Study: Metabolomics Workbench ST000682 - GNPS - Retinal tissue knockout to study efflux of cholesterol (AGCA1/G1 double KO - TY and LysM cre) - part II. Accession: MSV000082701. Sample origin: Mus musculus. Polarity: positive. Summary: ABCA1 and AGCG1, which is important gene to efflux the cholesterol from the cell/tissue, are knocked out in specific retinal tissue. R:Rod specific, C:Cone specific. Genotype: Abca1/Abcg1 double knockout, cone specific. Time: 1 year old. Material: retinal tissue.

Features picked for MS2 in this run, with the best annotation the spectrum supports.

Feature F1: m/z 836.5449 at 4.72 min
143.1169 4
143.1542 10
184.0740 5
337.2734 8 C21H37O3+
361.2778 14 C26H35N+•
385.2740 4 C25H37O3+
509.1783 4
565.2378 13
579.5312 12
621.3133 93
622.3179 6
651.5353 40
663.3231 11
679.3696 70
691.3683 6
710.4200 100
719.2780 32
736.4373 4
736.4711 10 C44H67NO6P+
737.2959 6
752.4424 62
752.5047 5 C45H71NO6P+
752.5732 8
764.3668 4
764.4233 14
764.5263 10
819.5299 7
836.5452 49 C46H79NO10P+ precursor
What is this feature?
Level 3: PS 40:6 | C46H78NO10P | [M+H]+. Sum composition; the individual chains are not resolved.

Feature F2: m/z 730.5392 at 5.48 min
184.0729 39 C5H15NO4P+
264.2696 1
464.4439 1
599.5016 2 C39H67O4+
704.5223 23 C38H75NO8P+
728.5201 15
730.5359 100 C40H77NO8P+ precursor
Identity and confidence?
Level 3: PC 32:2 | C40H76NO8P | [M+H]+.

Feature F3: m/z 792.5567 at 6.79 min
131.0854 2
267.2686 4 C18H35O+
310.3110 4
341.3047 12 C21H41O3+
354.2795 11 C24H36NO+
385.2742 9 C25H37O3+
464.3153 4
482.3251 5
649.4629 10 C38H66O6P+
651.5334 100
652.6163 20
653.0035 29
653.0400 5
653.2213 12
653.3964 35
653.5922 10
653.8049 15
655.2376 2
655.9631 2
790.0319 7
792.5538 45 C45H79NO8P+ precursor
What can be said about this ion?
PE 40:6, C45H78NO8P, [M+H]+; phosphatidylethanolamine by its class-specific fragments.

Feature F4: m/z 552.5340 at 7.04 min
252.2691 16 C17H34N+
264.2687 100 C18H34N+
270.2794 4
282.2797 24 C18H36NO+
504.5153 8 C34H66NO+
516.5150 24 C35H66NO+
532.8239 2
534.5252 93 C35H68NO2+
552.5361 27 C35H70NO3+ precursor
Annotation?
Head-group and chain ions give ceramide: Cer 18:1;O2/17:0, C35H69NO3, [M+H]+.

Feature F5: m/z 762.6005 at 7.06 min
86.0973 1
124.9996 3 C2H6O4P+
184.0727 40 C5H15NO4P+
184.8553 3
184.9649 2
185.0640 3
185.1681 2
478.3296 1
510.3560 1
524.3715 3 C26H55NO7P+
579.5359 1
760.1747 9
762.5996 100 C42H85NO8P+ precursor
What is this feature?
PC 34:0, C42H84NO8P, [M+H]+; phosphatidylcholine by its class-specific fragments. Sum composition; the individual chains are not resolved.

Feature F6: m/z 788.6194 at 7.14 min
86.0976 1
124.9999 3 C2H6O4P+
184.0728 34 C5H15NO4P+
184.8562 3
184.9677 1
185.0645 3
185.1684 2
504.3457 1
506.3611 1
524.3716 4 C26H55NO7P+
605.5502 2 C39H73O4+
786.1067 11
788.6147 100 C44H87NO8P+ precursor
Best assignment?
phosphatidylcholine; PC 36:1; C44H86NO8P; [M+H]+.

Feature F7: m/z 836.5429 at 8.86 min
184.0727 5
633.5859 2
647.5602 25 C41H75O5+
651.5342 84
695.5018 3
708.5979 2
708.7003 85
726.5162 2
785.6034 34
785.7273 3
836.5422 100 C46H79NO10P+ precursor
What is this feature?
phosphatidylserine; PS 40:6; C46H78NO10P; [M+H]+.

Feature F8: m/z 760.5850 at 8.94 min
184.0738 27 C5H15NO4P+
391.2868 1
470.3346 1
473.2666 1
492.4094 2
709.3823 18
750.4131 3
750.5585 18
760.5885 100 C42H83NO8P+ precursor
Identity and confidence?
Level 3: PC 34:1 | C42H82NO8P | [M+H]+.

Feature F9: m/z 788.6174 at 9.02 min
184.0730 28 C5H15NO4P+
601.5231 1
647.4590 35
699.4999 7
699.5991 7
734.5718 48 C40H81NO8P+
757.5562 8
757.6527 15
788.6192 100 C44H87NO8P+ precursor
What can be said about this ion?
Lipid: PC 36:1 (C44H86NO8P, [M+H]+). Sum composition; the individual chains are not resolved.

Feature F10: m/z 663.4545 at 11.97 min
301.1424 1
302.1440 1
303.1487 1
383.1407 2 C22H24O4P+
385.1780 1
439.2032 7 C26H32O4P+
495.2676 26 C30H40O4P+
551.3289 25 C34H48O4P+
607.3910 30 C38H56O4P+
663.4538 100 C42H64O4P+ precursor
Identity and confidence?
[M+H]+, C42H63O4P, CC(C)(C)c1ccc(OP(=O)(Oc2ccc(C(C)(C)C)cc2C(C)(C)C)Oc2ccc(C(C)(C)C)cc2C(C)(C)C)c(C(C)(C)C)c1, Tris(2,4-di-tert-butylphenyl)phosphate [level 2]. (Organic phosphoric acids and derivatives)
